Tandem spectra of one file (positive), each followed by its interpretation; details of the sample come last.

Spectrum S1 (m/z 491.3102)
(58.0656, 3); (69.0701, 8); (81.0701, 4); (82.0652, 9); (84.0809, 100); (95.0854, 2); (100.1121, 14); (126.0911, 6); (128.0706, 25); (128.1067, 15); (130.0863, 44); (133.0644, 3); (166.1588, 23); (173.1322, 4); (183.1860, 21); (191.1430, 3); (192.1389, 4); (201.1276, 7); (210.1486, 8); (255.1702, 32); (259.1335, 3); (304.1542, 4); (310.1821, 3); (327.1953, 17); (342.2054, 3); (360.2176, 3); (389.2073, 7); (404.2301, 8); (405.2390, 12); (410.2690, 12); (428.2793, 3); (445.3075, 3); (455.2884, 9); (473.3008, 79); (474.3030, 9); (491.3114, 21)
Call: Best ion formula, uncertain: C27H43N2O6+. Confidence 0.77. RT = 278 s.
Fragment ions: 491.3114 C27H43N2O6+ precursor; 473.3008 C27H41N2O5+; 410.2690 C26H36NO3+; 405.2390 C22H33N2O5+; 389.2073 C21H29N2O5+; 327.1953 C21H27O3+; 255.1702 C13H23N2O3+; 210.1486 C12H20NO2+; 201.1276 C14H17O+; 183.1860 C11H23N2+; 166.1588 C11H20N+; 130.0863 C6H12NO2+; 128.1067 C7H14NO+; 128.0706 C6H10NO2+; 126.0911 C7H12NO+; 100.1121 C6H14N+; 84.0809 C5H10N+; 82.0652 C5H8N+; 69.0701 C5H9+

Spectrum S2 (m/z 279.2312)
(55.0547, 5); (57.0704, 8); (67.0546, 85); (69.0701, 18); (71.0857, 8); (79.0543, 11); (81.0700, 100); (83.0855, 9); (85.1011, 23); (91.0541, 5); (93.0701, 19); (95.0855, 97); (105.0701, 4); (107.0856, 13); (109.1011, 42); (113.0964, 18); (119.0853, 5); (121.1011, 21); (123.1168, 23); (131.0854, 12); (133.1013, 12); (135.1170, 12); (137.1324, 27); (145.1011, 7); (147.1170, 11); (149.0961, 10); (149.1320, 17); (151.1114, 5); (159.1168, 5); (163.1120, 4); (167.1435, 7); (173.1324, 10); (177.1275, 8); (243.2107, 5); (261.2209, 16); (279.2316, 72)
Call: The ion is C18H31O2+. Likely class: Fatty Acyls. Confidence 1.00. RT = 274 s.
Fragment ions: 279.2316 C18H31O2+ precursor; 261.2209 C18H29O+; 243.2107 C18H27+; 177.1275 C12H17O+; 167.1435 C11H19O+; 163.1120 C11H15O+; 151.1114 C10H15O+; 149.1320 C11H17+; 149.0961 C10H13O+; 147.1170 C11H15+; 145.1011 C11H13+; 137.1324 C10H17+; 135.1170 C10H15+; 133.1013 C10H13+; 131.0854 C10H11+; 123.1168 C9H15+; 121.1011 C9H13+; 119.0853 C9H11+; 113.0964 C7H13O+; 109.1011 C8H13+; 107.0856 C8H11+; 105.0701 C8H9+; 95.0855 C7H11+; 93.0701 C7H9+; 91.0541 C7H7+; 85.1011 C6H13+; 83.0855 C6H11+; 81.0700 C6H9+; 79.0543 C6H7+; 71.0857 C5H11+; 69.0701 C5H9+; 67.0546 C5H7+; 57.0704 C4H9+; 55.0547 C4H7+

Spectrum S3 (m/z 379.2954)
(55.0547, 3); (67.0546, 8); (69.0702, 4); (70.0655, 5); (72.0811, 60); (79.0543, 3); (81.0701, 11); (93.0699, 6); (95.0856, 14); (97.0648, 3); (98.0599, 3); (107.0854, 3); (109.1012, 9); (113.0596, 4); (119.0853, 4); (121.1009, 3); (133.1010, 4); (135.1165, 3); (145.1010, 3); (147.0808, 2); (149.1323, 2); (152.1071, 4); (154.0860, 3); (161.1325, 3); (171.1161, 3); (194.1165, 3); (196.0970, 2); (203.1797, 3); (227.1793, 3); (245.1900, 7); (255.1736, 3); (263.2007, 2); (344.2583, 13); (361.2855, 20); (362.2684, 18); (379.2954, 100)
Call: C22H39N2O3+; most likely C22H38N2O3 as [M+H]+. No structure assigned. Confidence 0.84. RT = 269 s.
Fragment ions: 379.2954 C22H39N2O3+ precursor; 362.2684 C22H36NO3+; 361.2855 C22H37N2O2+; 344.2583 C22H34NO2+; 245.1900 C17H25O+; 203.1797 C15H23+; 171.1161 C13H15+; 161.1325 C12H17+; 154.0860 C8H12NO2+; 152.1071 C9H14NO+; 149.1323 C11H17+; 147.0808 C10H11O+; 145.1010 C11H13+; 135.1165 C10H15+; 133.1010 C10H13+; 121.1009 C9H13+; 119.0853 C9H11+; 113.0596 C6H9O2+; 109.1012 C8H13+; 107.0854 C8H11+; 98.0599 C5H8NO+; 97.0648 C6H9O+; 95.0856 C7H11+; 93.0699 C7H9+; 81.0701 C6H9+; 79.0543 C6H7+; 72.0811 C4H10N+; 70.0655 C4H8N+; 69.0702 C5H9+; 67.0546 C5H7+; 55.0547 C4H7+

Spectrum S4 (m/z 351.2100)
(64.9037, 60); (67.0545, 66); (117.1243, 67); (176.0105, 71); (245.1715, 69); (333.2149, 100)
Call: Not annotated. RT = 274 s

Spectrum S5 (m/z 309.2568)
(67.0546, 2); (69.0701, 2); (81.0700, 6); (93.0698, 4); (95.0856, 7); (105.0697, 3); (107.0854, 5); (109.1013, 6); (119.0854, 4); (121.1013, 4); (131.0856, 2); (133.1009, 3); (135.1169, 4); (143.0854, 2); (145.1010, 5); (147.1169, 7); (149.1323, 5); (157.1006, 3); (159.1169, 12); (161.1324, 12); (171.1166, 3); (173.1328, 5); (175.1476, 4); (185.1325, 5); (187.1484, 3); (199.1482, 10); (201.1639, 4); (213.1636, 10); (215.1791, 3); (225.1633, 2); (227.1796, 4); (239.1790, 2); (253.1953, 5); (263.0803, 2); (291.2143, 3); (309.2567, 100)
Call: The ion is C23H33+. This ion alone may not settle the call. Confidence 0.94. RT = 270 s.
Fragment ions: 309.2567 C23H33+ precursor; 253.1953 C19H25+; 239.1790 C18H23+; 227.1796 C17H23+; 225.1633 C17H21+; 215.1791 C16H23+; 213.1636 C16H21+; 201.1639 C15H21+; 199.1482 C15H19+; 187.1484 C14H19+; 185.1325 C14H17+; 175.1476 C13H19+; 173.1328 C13H17+; 171.1166 C13H15+; 161.1324 C12H17+; 159.1169 C12H15+; 157.1006 C12H13+; 149.1323 C11H17+; 147.1169 C11H15+; 145.1010 C11H13+; 143.0854 C11H11+; 135.1169 C10H15+; 133.1009 C10H13+; 131.0856 C10H11+; 121.1013 C9H13+; 119.0854 C9H11+; 109.1013 C8H13+; 107.0854 C8H11+; 105.0697 C8H9+; 95.0856 C7H11+; 93.0698 C7H9+; 81.0700 C6H9+; 69.0701 C5H9+; 67.0546 C5H7+

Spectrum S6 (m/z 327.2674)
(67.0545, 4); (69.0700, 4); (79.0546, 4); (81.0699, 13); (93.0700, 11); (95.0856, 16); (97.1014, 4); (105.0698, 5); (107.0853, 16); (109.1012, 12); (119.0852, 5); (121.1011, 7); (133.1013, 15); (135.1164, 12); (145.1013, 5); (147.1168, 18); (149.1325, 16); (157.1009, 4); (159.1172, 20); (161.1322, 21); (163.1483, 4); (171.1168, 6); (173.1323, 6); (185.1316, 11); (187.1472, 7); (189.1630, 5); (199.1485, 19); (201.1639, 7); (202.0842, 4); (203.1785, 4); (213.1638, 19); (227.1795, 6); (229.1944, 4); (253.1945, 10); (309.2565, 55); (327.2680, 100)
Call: The ion is C23H35O+. Likely class: Steroids and steroid derivatives. Confidence 0.99. RT = 271 s.
Fragment ions: 327.2680 C23H35O+ precursor; 309.2565 C23H33+; 253.1945 C19H25+; 229.1944 C17H25+; 227.1795 C17H23+; 213.1638 C16H21+; 203.1785 C15H23+; 201.1639 C15H21+; 199.1485 C15H19+; 189.1630 C14H21+; 187.1472 C14H19+; 185.1316 C14H17+; 173.1323 C13H17+; 171.1168 C13H15+; 163.1483 C12H19+; 161.1322 C12H17+; 159.1172 C12H15+; 157.1009 C12H13+; 149.1325 C11H17+; 147.1168 C11H15+; 145.1013 C11H13+; 135.1164 C10H15+; 133.1013 C10H13+; 121.1011 C9H13+; 119.0852 C9H11+; 109.1012 C8H13+; 107.0853 C8H11+; 105.0698 C8H9+; 97.1014 C7H13+; 95.0856 C7H11+; 93.0700 C7H9+; 81.0699 C6H9+; 79.0546 C6H7+; 69.0700 C5H9+; 67.0545 C5H7+
Ranked candidates: CC(=O)C(C)C1CCC2C3CC=C4CC(O)CCC4(C)C3CCC12C as [M+H-H2O]+ 0.08; C#CC(C)C1CCC2C3CC=C4CC(O)CCC4(C)C3CCC12C as [M+H]+ 0.07; not listed 0.85

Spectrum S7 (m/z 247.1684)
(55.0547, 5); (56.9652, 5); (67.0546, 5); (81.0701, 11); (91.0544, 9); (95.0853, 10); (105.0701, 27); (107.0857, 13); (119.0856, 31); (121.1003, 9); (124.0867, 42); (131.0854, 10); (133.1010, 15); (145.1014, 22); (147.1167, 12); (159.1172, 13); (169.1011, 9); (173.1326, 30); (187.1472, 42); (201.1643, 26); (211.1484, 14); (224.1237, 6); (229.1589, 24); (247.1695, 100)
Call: The ion is C16H23O2+. Confidence 1.00. RT = 275 s.
Fragment ions: 247.1695 C16H23O2+ precursor; 229.1589 C16H21O+; 211.1484 C16H19+; 201.1643 C15H21+; 187.1472 C14H19+; 173.1326 C13H17+; 169.1011 C13H13+; 159.1172 C12H15+; 147.1167 C11H15+; 145.1014 C11H13+; 133.1010 C10H13+; 131.0854 C10H11+; 121.1003 C9H13+; 119.0856 C9H11+; 107.0857 C8H11+; 105.0701 C8H9+; 95.0853 C7H11+; 91.0544 C7H7+; 81.0701 C6H9+; 67.0546 C5H7+; 55.0547 C4H7+

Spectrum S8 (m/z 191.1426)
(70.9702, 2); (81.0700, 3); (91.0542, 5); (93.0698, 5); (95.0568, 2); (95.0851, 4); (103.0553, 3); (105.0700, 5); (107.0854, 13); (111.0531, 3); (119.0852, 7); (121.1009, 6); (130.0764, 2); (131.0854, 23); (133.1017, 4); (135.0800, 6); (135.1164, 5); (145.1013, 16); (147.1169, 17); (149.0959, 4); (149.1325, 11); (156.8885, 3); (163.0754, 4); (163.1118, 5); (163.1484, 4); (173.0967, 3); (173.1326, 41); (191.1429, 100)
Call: The ion is C13H19O+. Confidence 1.00. RT = 276 s.
Fragment ions: 191.1429 C13H19O+ precursor; 173.1326 C13H17+; 163.1484 C12H19+; 163.1118 C11H15O+; 149.1325 C11H17+; 149.0959 C10H13O+; 147.1169 C11H15+; 145.1013 C11H13+; 135.1164 C10H15+; 135.0800 C9H11O+; 133.1017 C10H13+; 131.0854 C10H11+; 121.1009 C9H13+; 119.0852 C9H11+; 107.0854 C8H11+; 105.0700 C8H9+; 95.0851 C7H11+; 93.0698 C7H9+; 91.0542 C7H7+; 81.0700 C6H9+

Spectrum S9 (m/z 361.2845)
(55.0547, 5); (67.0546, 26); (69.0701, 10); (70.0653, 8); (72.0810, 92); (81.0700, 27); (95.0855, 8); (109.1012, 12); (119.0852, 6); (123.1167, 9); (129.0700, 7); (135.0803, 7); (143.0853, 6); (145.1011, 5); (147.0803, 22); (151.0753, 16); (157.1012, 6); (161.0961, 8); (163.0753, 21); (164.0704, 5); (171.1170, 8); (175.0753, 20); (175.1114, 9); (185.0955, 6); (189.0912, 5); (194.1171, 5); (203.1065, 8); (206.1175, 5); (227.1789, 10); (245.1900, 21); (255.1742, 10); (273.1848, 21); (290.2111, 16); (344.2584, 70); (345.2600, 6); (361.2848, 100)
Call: The ion is C22H37N2O2+. Confidence 0.99. RT = 275 s.
Fragment ions: 361.2848 C22H37N2O2+ precursor; 344.2584 C22H34NO2+; 290.2111 C18H28NO2+; 273.1848 C18H25O2+; 245.1900 C17H25O+; 227.1789 C17H23+; 206.1175 C12H16NO2+; 203.1065 C13H15O2+; 194.1171 C11H16NO2+; 189.0912 C12H13O2+; 185.0955 C13H13O+; 175.1114 C12H15O+; 175.0753 C11H11O2+; 171.1170 C13H15+; 164.0704 C9H10NO2+; 163.0753 C10H11O2+; 161.0961 C11H13O+; 157.1012 C12H13+; 151.0753 C9H11O2+; 147.0803 C10H11O+; 145.1011 C11H13+; 143.0853 C11H11+; 135.0803 C9H11O+; 129.0700 C10H9+; 123.1167 C9H15+; 119.0852 C9H11+; 109.1012 C8H13+; 95.0855 C7H11+; 81.0700 C6H9+; 72.0810 C4H10N+; 70.0653 C4H8N+; 69.0701 C5H9+; 67.0546 C5H7+; 55.0547 C4H7+

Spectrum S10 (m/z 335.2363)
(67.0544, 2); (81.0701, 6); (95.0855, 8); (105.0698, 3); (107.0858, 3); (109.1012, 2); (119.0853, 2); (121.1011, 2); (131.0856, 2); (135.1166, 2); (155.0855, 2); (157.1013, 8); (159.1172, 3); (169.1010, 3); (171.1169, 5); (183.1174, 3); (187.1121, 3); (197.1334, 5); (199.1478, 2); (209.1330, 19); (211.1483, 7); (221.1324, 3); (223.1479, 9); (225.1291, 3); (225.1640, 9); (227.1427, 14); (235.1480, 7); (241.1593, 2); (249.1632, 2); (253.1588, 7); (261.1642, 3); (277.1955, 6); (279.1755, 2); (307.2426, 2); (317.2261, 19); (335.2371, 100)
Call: Best ion formula, uncertain: C24H31O+. Confidence 0.85. RT = 279 s.
Fragment ions: 335.2371 C24H31O+ precursor; 317.2261 C24H29+; 307.2426 C23H31+; 279.1755 C20H23O+; 277.1955 C21H25+; 261.1642 C20H21+; 253.1588 C18H21O+; 249.1632 C19H21+; 241.1593 C17H21O+; 235.1480 C18H19+; 227.1427 C16H19O+; 225.1640 C17H21+; 223.1479 C17H19+; 221.1324 C17H17+; 211.1483 C16H19+; 209.1330 C16H17+; 199.1478 C15H19+; 197.1334 C15H17+; 187.1121 C13H15O+; 183.1174 C14H15+; 171.1169 C13H15+; 169.1010 C13H13+; 159.1172 C12H15+; 157.1013 C12H13+; 155.0855 C12H11+; 135.1166 C10H15+; 131.0856 C10H11+; 121.1011 C9H13+; 119.0853 C9H11+; 109.1012 C8H13+; 107.0858 C8H11+; 105.0698 C8H9+; 95.0855 C7H11+; 81.0701 C6H9+; 67.0544 C5H7+

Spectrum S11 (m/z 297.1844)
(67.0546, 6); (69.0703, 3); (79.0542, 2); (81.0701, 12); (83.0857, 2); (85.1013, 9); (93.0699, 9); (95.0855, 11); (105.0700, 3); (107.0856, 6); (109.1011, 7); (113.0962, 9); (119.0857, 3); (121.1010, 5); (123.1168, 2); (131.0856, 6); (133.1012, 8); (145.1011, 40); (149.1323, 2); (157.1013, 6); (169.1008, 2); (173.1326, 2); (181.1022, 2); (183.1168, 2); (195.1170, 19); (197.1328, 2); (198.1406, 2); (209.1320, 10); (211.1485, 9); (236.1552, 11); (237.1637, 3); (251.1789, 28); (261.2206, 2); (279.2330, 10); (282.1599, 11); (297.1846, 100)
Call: The ion is C20H25O2+. Likely class: Prenol lipids. Confidence 1.00. RT = 274 s.
Fragment ions: 297.1846 C20H25O2+ precursor; 251.1789 C19H23+; 237.1637 C18H21+; 236.1552 C18H20+•; 211.1485 C16H19+; 209.1320 C16H17+; 197.1328 C15H17+; 195.1170 C15H15+; 183.1168 C14H15+; 181.1022 C14H13+; 173.1326 C13H17+; 169.1008 C13H13+; 157.1013 C12H13+; 149.1323 C11H17+; 145.1011 C11H13+; 133.1012 C10H13+; 131.0856 C10H11+; 123.1168 C9H15+; 121.1010 C9H13+; 119.0857 C9H11+; 113.0962 C7H13O+; 109.1011 C8H13+; 107.0856 C8H11+; 105.0700 C8H9+; 95.0855 C7H11+; 93.0699 C7H9+; 85.1013 C6H13+; 83.0857 C6H11+; 81.0701 C6H9+; 79.0542 C6H7+; 69.0703 C5H9+; 67.0546 C5H7+

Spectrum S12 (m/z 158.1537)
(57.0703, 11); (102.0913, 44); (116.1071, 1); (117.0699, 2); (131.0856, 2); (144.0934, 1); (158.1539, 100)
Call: C9H20NO+; most likely C9H19NO as [M+H]+. No structure assigned. Confidence 0.98. RT = 277 s.
Fragment ions: 158.1539 C9H20NO+ precursor; 102.0913 C5H12NO+; 57.0703 C4H9+

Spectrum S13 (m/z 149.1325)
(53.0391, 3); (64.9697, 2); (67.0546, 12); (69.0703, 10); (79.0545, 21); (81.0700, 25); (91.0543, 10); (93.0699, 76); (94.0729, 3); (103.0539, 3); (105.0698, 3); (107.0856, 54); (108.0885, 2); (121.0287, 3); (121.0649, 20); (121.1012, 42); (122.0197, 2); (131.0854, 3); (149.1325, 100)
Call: The ion is C11H17+. Confidence 1.00. RT = 277 s.
Fragment ions: 149.1325 C11H17+ precursor; 121.1012 C9H13+; 107.0856 C8H11+; 105.0698 C8H9+; 93.0699 C7H9+; 91.0543 C7H7+; 81.0700 C6H9+; 79.0545 C6H7+; 69.0703 C5H9+; 67.0546 C5H7+

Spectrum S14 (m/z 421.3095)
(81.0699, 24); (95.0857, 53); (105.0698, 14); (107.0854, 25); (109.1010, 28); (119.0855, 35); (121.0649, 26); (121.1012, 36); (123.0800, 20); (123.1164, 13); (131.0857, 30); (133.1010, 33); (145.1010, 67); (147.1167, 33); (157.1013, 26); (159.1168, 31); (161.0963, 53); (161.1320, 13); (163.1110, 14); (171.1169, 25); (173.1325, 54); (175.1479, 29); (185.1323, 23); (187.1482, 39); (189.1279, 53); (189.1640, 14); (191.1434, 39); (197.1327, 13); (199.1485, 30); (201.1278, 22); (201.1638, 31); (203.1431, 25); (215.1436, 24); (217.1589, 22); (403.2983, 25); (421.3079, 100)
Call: The ion is C29H41O2+. Confidence 0.99. RT = 277 s.
Fragment ions: 421.3079 C29H41O2+ precursor; 403.2983 C29H39O+; 217.1589 C15H21O+; 215.1436 C15H19O+; 203.1431 C14H19O+; 201.1638 C15H21+; 201.1278 C14H17O+; 199.1485 C15H19+; 197.1327 C15H17+; 191.1434 C13H19O+; 189.1640 C14H21+; 189.1279 C13H17O+; 187.1482 C14H19+; 185.1323 C14H17+; 175.1479 C13H19+; 173.1325 C13H17+; 171.1169 C13H15+; 163.1110 C11H15O+; 161.1320 C12H17+; 161.0963 C11H13O+; 159.1168 C12H15+; 157.1013 C12H13+; 147.1167 C11H15+; 145.1010 C11H13+; 133.1010 C10H13+; 131.0857 C10H11+; 123.1164 C9H15+; 123.0800 C8H11O+; 121.1012 C9H13+; 121.0649 C8H9O+; 119.0855 C9H11+; 109.1010 C8H13+; 107.0854 C8H11+; 105.0698 C8H9+; 95.0857 C7H11+; 81.0699 C6H9+

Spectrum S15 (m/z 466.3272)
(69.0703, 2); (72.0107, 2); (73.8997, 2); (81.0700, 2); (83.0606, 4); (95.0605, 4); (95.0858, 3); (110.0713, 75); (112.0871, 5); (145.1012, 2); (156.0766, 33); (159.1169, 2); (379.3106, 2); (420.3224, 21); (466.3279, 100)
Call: The ion is C25H44N3O5+. Confidence 0.99. RT = 269 s.
Fragment ions: 466.3279 C25H44N3O5+ precursor; 420.3224 C24H42N3O3+; 156.0766 C6H10N3O2+; 112.0871 C5H10N3+; 110.0713 C5H8N3+; 95.0605 C5H7N2+; 83.0606 C4H7N2+

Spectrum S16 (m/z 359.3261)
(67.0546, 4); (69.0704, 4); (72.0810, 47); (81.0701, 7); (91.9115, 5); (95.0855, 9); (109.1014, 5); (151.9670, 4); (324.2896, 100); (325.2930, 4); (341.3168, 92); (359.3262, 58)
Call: C20H43N2O3+; most likely C20H42N2O3 as [M+H]+. No structure assigned. Confidence 0.98. RT = 279 s.
Fragment ions: 359.3262 C20H43N2O3+ precursor; 341.3168 C20H41N2O2+; 324.2896 C20H38NO2+; 109.1014 C8H13+; 95.0855 C7H11+; 81.0701 C6H9+; 72.0810 C4H10N+
Ranked candidates for C20H42N2O3 [M+H]+: NCCCCNC(=O)CCCCCCCCC(O)CCCCCCO (in silico) 0.09; NCCCCNC(=O)CCCCCCCC(O)CCCCCCCO (in silico) 0.07; not listed 0.84

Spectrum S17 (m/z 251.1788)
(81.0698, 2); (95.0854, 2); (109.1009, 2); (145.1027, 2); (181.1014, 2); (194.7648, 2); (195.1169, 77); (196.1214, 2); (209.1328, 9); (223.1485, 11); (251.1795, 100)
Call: The ion is C19H23+. Confidence 0.99. RT = 277 s.
Fragment ions: 251.1795 C19H23+ precursor; 223.1485 C17H19+; 209.1328 C16H17+; 195.1169 C15H15+

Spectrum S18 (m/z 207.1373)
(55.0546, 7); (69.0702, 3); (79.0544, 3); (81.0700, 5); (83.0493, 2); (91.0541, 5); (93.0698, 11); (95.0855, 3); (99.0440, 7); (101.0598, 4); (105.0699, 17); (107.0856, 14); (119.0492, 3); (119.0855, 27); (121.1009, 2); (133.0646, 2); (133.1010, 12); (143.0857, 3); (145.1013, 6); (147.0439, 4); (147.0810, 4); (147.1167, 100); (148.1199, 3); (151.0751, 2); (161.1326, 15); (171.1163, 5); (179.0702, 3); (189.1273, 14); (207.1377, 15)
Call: The ion is C13H19O2+. Confidence 1.00. RT = 270 s.
Fragment ions: 207.1377 C13H19O2+ precursor; 189.1273 C13H17O+; 171.1163 C13H15+; 161.1326 C12H17+; 147.1167 C11H15+; 145.1013 C11H13+; 133.1010 C10H13+; 119.0855 C9H11+; 107.0856 C8H11+; 105.0699 C8H9+; 101.0598 C5H9O2+; 99.0440 C5H7O2+; 93.0698 C7H9+; 91.0541 C7H7+; 81.0700 C6H9+; 55.0546 C4H7+

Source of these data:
Species: Mus musculus
MS platform: Q Exactive
Preparation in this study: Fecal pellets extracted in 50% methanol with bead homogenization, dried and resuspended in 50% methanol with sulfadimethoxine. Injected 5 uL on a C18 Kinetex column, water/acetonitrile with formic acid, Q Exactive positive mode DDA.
Material: feces
Treatment: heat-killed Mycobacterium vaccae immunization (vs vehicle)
Setting: chronic disruption of rhythms
Strain: C57BL/6N
Method: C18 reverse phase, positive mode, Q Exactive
Social defeat: SD
Latitude and longitude as deposited: 40.10 N, 107.25 W
Time: day 48
Study: ONR Primary - Stool
Keywords: GNPS, stool, sleep, metabolomics
